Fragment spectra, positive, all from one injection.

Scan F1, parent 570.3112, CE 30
70.0654:12[C4H8N+] 100.0759:4[C5H10NO+] 121.0650:5[C8H9O+] 161.0968:5[C11H13O+] 161.1329:13[C12H17+] 165.0915:5[C10H13O2+] 178.1235:3 255.2115:44[C19H27+] 273.2220:5[C19H29O+] 353.1790:23[C19H29O4S+] 365.2850:18[C26H37O+] 383.2957:5[C26H39O2+] 394.3114:30[C27H40NO+] 412.3220:100[C27H42NO2+] 430.3326:19[C27H44NO3+] 454.3330:15 463.2524:14[C26H39O5S+] 472.3437:20[C29H46NO4+ (H2O4S lost)] 490.3528:4[C29H48NO5+ (SO3 lost)] 492.2782:10[C27H42NO5S+ (C2H6O3 lost)] 510.2897:67[C27H44NO6S+ (C2H4O2 lost)] 552.3003:8[C29H46NO7S+ (H2O lost)] 570.3112:92[C29H48NO8S+ precursor]
ID: Likely formula C29H47NO8S ([M+H]+, ion C29H48NO8S+). Class: Steroids and steroid derivatives. Estimated probability 0.96. Eluted at 186 s.

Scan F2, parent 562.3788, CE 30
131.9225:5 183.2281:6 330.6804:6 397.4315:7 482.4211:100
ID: Unknown. Eluted at 182 s.

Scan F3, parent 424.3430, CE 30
55.0546:3 60.0811:17[C3H10N+] 69.0701:8[C5H9+] 81.0700:4 83.0857:5[C6H11+] 85.0286:100[C4H5O2+] 95.0860:3 97.1017:5[C7H13+] 144.1023:3 424.3431:94[C25H46NO4+ precursor]
ID: Ion formula C25H46NO4+; adduct and structure open. Class: Fatty Acyls. Estimated probability 1.00. Eluted at 204 s.

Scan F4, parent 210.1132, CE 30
89.8883:1 95.0491:2[C6H7O+] 141.0005:8 166.0867:15[C9H12NO2+ (C2H4O lost)] 191.9473:1 210.1130:100[C11H16NO3+ precursor]
ID: Ion formula C11H16NO3+; adduct and structure open. Estimated probability 0.92. Eluted at 201 s.

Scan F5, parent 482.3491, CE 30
113.0964:16[C7H13O+] 133.1018:3 145.1017:5[C11H13+] 149.9901:3 157.0867:15[C8H13O3+] 159.1180:3 201.1641:4 213.1650:5[C16H21+] 227.1804:5[C17H23+] 251.1791:4 253.1969:6 295.2421:15 349.2899:26[C26H37+] 367.3005:83[C26H39O+] 384.8492:4 385.3104:22[C26H41O2+ (CH7NO4 lost)] 393.2792:14[C27H37O2+ (H11NO4 lost)] 411.2896:73[C27H39O3+ (H9NO3 lost)] 429.3006:100[C27H41O4+ (2 H2O + NH3 lost)] 447.3128:6[C27H43O5+ (H2O + NH3 lost)] 453.4514:4 464.2895:5
ID: Likely formula C27H44O6 ([M+NH4]+, ion C27H48NO6+). Estimated probability 0.91. Eluted at 198 s.
Candidates for C27H44O6 [M+NH4]+, with the chance of each: 9% CC(C(=O)O)C(=O)CCC(C)C1CCC2C3C(O)CC4CC(O)CCC4(C)C3CC(O)C12C (in silico); 4% CC(CC=CC(CO)C(=O)O)C1CCC2C3C(O)CC4CC(O)CCC4(C)C3CC(O)C12C; 87% other

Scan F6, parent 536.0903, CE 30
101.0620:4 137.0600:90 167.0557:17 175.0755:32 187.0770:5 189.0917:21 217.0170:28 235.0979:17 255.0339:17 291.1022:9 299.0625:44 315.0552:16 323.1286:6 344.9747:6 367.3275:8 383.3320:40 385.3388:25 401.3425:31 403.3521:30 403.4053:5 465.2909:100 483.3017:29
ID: No annotation. Eluted at 179 s.

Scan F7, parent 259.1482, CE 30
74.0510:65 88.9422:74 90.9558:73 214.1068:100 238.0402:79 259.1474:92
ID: No confident match or formula. Eluted at 191 s.

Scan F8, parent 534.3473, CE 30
95.0856:3 145.1015:4 147.1170:3 159.1173:4 213.1644:6[C16H21+] 227.1796:5[C17H23+] 241.1956:5[C18H25+] 253.1954:3 255.2114:7[C19H27+] 365.3207:18 383.3317:64 401.3423:41 454.3902:7[C27H52NO4+ (SO3 lost)] 463.2888:100[C27H43O4S+ (H9NO3 lost)] 481.2990:31[C27H45O5S+ (2 H2O + NH3 lost)]
ID: Likely formula C27H48O7S ([M+NH4]+, ion C27H52NO7S+). Class: Steroids and steroid derivatives. Estimated probability 0.99. Eluted at 179 s.
Candidates for C27H48O7S [M+NH4]+, with the chance of each: 13% CC(CCCC(C)C1CCC2C3C(O)CC4CC(O)CCC4(C)C3CC(O)C12C)COS(=O)(=O)O (in silico); 87% other

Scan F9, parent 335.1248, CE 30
164.0713:7[C9H10NO2+] 181.9129:3 197.1922:9 230.0815:4 233.0909:4 248.0926:4 275.1029:32[C14H15N2O4+ (C2H4O2 lost)] 277.7678:3 293.1142:100[C14H17N2O5+ (C2H2O lost)] 304.1894:4 317.1140:75[C16H17N2O5+ (H2O lost)] 335.1237:80[C16H19N2O6+ precursor]
ID: Ion formula C16H19N2O6+; adduct and structure open. Estimated probability 0.99. Eluted at 180 s.

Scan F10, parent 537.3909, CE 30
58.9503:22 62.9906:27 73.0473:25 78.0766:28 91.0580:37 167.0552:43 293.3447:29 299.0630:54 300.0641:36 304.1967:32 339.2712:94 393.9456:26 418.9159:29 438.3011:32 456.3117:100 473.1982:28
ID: No confident match or formula. Eluted at 197 s.

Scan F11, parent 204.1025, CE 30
51.0238:1[C4H3+] 69.9705:1 91.9027:1 107.9796:1 133.0892:1[C9H11N+•] 142.9686:1 176.1075:1[C11H14NO+ (CO lost)] 189.0790:3[C11H11NO2+•] 204.1024:100[C12H14NO2+ precursor]
ID: Ion formula C12H14NO2+; adduct and structure open. Estimated probability 0.99. Eluted at 197 s.
Candidates for C12H13NO2 [M+H]+, with the chance of each: 40% 7-(Dimethylamino)-4-methylcoumarin, Cc1cc(=O)oc2cc(N(C)C)ccc12; 5% 6-methoxy-3,8-dimethyl-3H-quinolin-4-one, COc1cc(C)c2c(c1)C(=O)C(C)C=N2; 55% other

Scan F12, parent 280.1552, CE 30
120.0809:3 121.0847:4 177.0548:5[C10H9O3+] 219.1749:8 221.0814:100[C12H13O4+ (C3H9N lost)] 280.1540:12[C15H22NO4+ precursor]
ID: Likely formula C15H22NO4 ([M]+, ion C15H22NO4+). Estimated probability 0.98. Eluted at 190 s.
Candidates for C15H22NO4 [M]+, with the chance of each: 46% Feruloylcholine, COc1cc(C=CC(=O)OCC[N+](C)(C)C)ccc1O; 54% other

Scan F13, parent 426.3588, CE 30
60.0811:14[C3H10N+] 85.0286:100[C4H5O2+] 144.1024:3 367.2856:3 426.3586:78[C25H48NO4+ precursor]
ID: Ion formula C25H48NO4+; adduct and structure open. Estimated probability 1.00. Eluted at 196 s.

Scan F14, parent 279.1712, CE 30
72.0810:12[C4H10N+] 120.0811:100[C8H10N+] 132.1023:33[C6H14NO2+] 219.1496:7[C13H19N2O+ (C2H4O2 lost)] 279.1711:11[C15H23N2O3+ precursor]
ID: Likely formula C15H22N2O3 ([M+H]+, ion C15H23N2O3+). Class: Carboxylic acids and derivatives. Estimated probability 0.99. Eluted at 189 s.
Candidates for C15H22N2O3 [M+H]+, with the chance of each: 14% COC(=O)C(NC(=O)C(N)Cc1ccccc1)C(C)C (in silico); 86% other

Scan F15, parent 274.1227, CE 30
61.0400:100 88.0760:6[C4H10NO+] 106.0863:6[C4H12NO2+] 141.0008:16[C6H5O2S+] 158.0274:26[C6H8NO2S+] 214.0903:28[C10H16NO2S+ (CH4N2O lost)] 256.2640:6
ID: Formula C11H19N3O3S ([M+H]+), rings plus double bonds: 4. No structure assigned. Eluted at 178 s.

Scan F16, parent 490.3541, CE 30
70.0653:4[C4H8N+] 100.0760:3 165.0916:4[C10H13O2+] 255.2122:17[C19H27+] 273.2218:26[C19H29O+] 383.2953:17[C26H39O2+] 412.3205:28 430.3323:100[C27H44NO3+ (C2H4O2 lost)] 472.3425:12[C29H46NO4+ (H2O lost)] 490.3539:84[C29H48NO5+ precursor]
ID: Ion formula C29H48NO5+; adduct and structure open. Estimated probability 0.99. Eluted at 184 s.

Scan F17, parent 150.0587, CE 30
86.0602:100[C4H8NO+ (CH4OS lost)] 90.0371:5[C3H8NS+ (C2H4O2 lost)]
ID: Likely formula C5H11NO2S ([M+H]+, ion C5H12NO2S+). Estimated probability 0.99. Eluted at 176 s.

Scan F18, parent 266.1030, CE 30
163.0755:4[C10H11O2+] 191.0707:100[C11H11O3+ (C2H5NO2 lost)]
ID: Ion formula C13H16NO5+; adduct and structure open. Estimated probability 0.99. Eluted at 200 s.

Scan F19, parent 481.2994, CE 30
69.0701:4[C5H9+] 81.0701:7[C6H9+] 93.0700:4 95.0858:8[C7H11+] 105.0703:4[C8H9+] 107.0859:5[C8H11+] 109.1015:6[C8H13+] 119.0859:4 121.1015:5[C9H13+] 133.1018:5[C10H13+] 145.1017:7[C11H13+] 147.1170:6[C11H15+] 159.1169:7[C12H15+] 173.1330:4[C13H17+] 199.1482:5[C15H19+] 201.1636:5[C15H21+] 213.1644:10[C16H21+] 215.1794:5[C16H23+] 227.1795:6[C17H23+] 241.1944:6 255.2113:9[C19H27+] 355.1925:4 365.3210:24 383.3316:30[C27H43O+ (H2O4S lost)] 401.3423:15[C27H45O2+ (SO3 lost)] 410.2781:5 463.2887:100[C27H43O4S+ (H2O lost)] 481.2996:11[C27H45O5S+ precursor]
ID: Ion formula C27H45O5S+; adduct and structure open. Estimated probability 0.97. Eluted at 176 s.

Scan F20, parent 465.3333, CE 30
76.0393:14[C2H6NO2+] 158.0816:9[C7H12NO3+] 159.1164:3 173.1347:4 196.8134:8 196.8345:6 213.1638:5[C16H21+] 215.1773:3 227.1806:3 241.1977:4 298.1277:4 309.2583:4 319.2421:11[C24H31+] 337.2538:41[C24H33O+] 355.2636:6[C24H35O2+] 360.2533:3 412.2858:100[C26H38NO3+ (2 H2O + NH3 lost)] 430.2963:68[C26H40NO4+ (H2O + NH3 lost)] 448.3072:4[C26H42NO5+ (NH3 lost)]
ID: Ion formula C26H45N2O5+; adduct and structure open. Estimated probability 1.00. Eluted at 183 s.

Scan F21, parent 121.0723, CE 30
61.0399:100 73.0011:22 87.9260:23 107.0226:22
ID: Ion formula C2H9N4O2+; adduct and structure open. Estimated probability 0.92. Eluted at 178 s.

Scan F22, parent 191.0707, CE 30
103.0546:1 105.0700:2[C8H9+ (C3H2O3 lost)] 132.0571:2 133.0649:2[C9H9O+ (C2H2O2 lost)] 148.0521:9[C9H8O2+•] 160.0520:4[C10H8O2+•] 163.0758:34[C10H11O2+ (CO lost)] 176.0476:4[C10H8O3+•] 191.0707:100[C11H11O3+ precursor]
ID: Ion formula C11H11O3+; adduct and structure open. Class: Cinnamic acids and derivatives. Estimated probability 1.00. Eluted at 203 s.

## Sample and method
Sample origin: Homo sapiens
Instrument: Thermo Q Exactive Plus Orbitrap
Time: time point 12
Method: HILIC, positive mode
Material: jejunum lumen supernatant
Run details: factor: Time point 12
Data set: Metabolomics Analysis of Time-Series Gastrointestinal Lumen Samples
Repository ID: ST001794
